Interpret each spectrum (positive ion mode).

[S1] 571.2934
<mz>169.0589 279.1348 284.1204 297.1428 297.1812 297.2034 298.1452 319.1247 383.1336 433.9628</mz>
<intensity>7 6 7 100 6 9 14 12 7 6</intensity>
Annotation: Composition C24H44N4NaO10+; not identified further. This ion alone may not settle the call. tR 130 s.
Peaks: 169.0589: C5H10N2NaO3+ | 383.1336: C16H24NaO9+

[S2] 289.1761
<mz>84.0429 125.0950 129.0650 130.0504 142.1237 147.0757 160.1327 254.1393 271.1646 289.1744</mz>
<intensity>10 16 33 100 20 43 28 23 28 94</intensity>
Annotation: C13H25N2O5+; most likely C13H24N2O5 as [M+H]+. No structure assigned. Likely class: Carboxylic acids and derivatives. tR 172 s.
Peaks: 84.0429: C4H6NO+ | 125.0950: C8H13O+ | 129.0650: C5H9N2O2+ | 130.0504: C5H8NO3+ | 142.1237: C8H16NO+ | 147.0757: C5H11N2O3+ | 160.1327: C8H18NO2+ | 254.1393: C13H20NO4+ | 271.1646: C13H23N2O4+ | 289.1744: precursor
Ranked candidates for C13H24N2O5 [M+H]+: 5-amino-2-(3-hydroxyoctanoylamino)-5-oxopentanoic acid, CCCCCC(O)CC(=O)NC(CCC(N)=O)C(=O)O (in silico) 0.20 | something else 0.80

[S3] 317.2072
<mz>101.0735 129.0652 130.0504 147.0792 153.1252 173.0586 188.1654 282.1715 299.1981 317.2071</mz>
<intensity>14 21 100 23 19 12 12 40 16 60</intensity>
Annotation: C15H29N2O5+; most likely C15H28N2O5 as [M+H]+. No structure assigned. Likely class: Carboxylic acids and derivatives. tR 228 s.
Peaks: 129.0652: C5H9N2O2+ | 130.0504: C5H8NO3+ | 147.0792: C10H11O+ | 173.0586: C11H9O2+ | 188.1654: C10H22NO2+ | 282.1715: C15H24NO4+ | 299.1981: C15H27N2O4+ | 317.2071: precursor
Ranked candidates for C15H28N2O5 [M+H]+: 3-hydroxydecanoyl glutamine, CCCCCCCC(O)CC(=O)NC(CCC(N)=O)C(=O)O (in silico) 0.09 | NC(=O)CCC(NC(=O)CCCCCCCCCO)C(=O)O (in silico) 0.04 | something else 0.87

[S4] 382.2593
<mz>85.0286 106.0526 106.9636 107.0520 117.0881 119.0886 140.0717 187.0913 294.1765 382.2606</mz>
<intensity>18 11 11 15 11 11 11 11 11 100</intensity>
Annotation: Level 3: CAR 14:3;O | C21H35NO5 | [M+H]+. tR 257 s.
Peaks: 85.0286: C4H5O2+ | 140.0717: C7H10NO2+ | 382.2606: precursor

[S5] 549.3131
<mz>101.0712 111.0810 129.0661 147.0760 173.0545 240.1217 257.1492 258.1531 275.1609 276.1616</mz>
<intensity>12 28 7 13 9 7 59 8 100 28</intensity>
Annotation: Composition C24H45N4O10+; not identified further. Likely class: Carboxylic acids and derivatives. tR 129 s.
Peaks: 101.0712: C4H9N2O+ | 111.0810: C7H11O+ | 129.0661: C5H9N2O2+ | 147.0760: C5H11N2O3+ | 173.0545: C6H9N2O4+ | 240.1217: C12H18NO4+ | 257.1492: C12H21N2O4+ | 275.1609: C12H23N2O5+

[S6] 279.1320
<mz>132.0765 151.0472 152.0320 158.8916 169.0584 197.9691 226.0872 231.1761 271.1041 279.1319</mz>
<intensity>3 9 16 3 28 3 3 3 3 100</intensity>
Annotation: C12H20N2NaO4+; most likely C12H20N2O4 as [M+Na]+. No structure assigned. Likely class: Carboxylic acids and derivatives. This ion alone may not settle the call. tR 176 s.
Peaks: 151.0472: C5H8N2NaO2+ | 152.0320: C5H7NNaO3+ | 169.0584: C5H10N2NaO3+ | 279.1319: precursor

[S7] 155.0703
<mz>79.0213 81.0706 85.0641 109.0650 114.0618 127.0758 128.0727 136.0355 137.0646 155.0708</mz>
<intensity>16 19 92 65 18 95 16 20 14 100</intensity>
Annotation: Composition C8H11O3+; not identified further. tR 165 s.
Peaks: 81.0706: C6H9+ | 85.0641: C5H9O+ | 109.0650: C7H9O+ | 127.0758: C7H11O2+ | 155.0708: precursor

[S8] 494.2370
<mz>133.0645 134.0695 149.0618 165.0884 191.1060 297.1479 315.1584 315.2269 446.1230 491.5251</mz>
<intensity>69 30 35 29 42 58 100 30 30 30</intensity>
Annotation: Composition C25H36NO9+; not identified further. tR 200 s.
Peaks: 133.0645: C9H9O+ | 191.1060: C12H15O2+ | 297.1479: C19H21O3+ | 315.1584: C19H23O4+

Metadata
Sample origin: Homo sapiens
Acquired on: maXis
This injection: treatment: personal products before study; method: C18 positive ESI, maXis Q-TOF; time: week 0.5; clinical group: healthy; material: skin swab, Armpit
Project: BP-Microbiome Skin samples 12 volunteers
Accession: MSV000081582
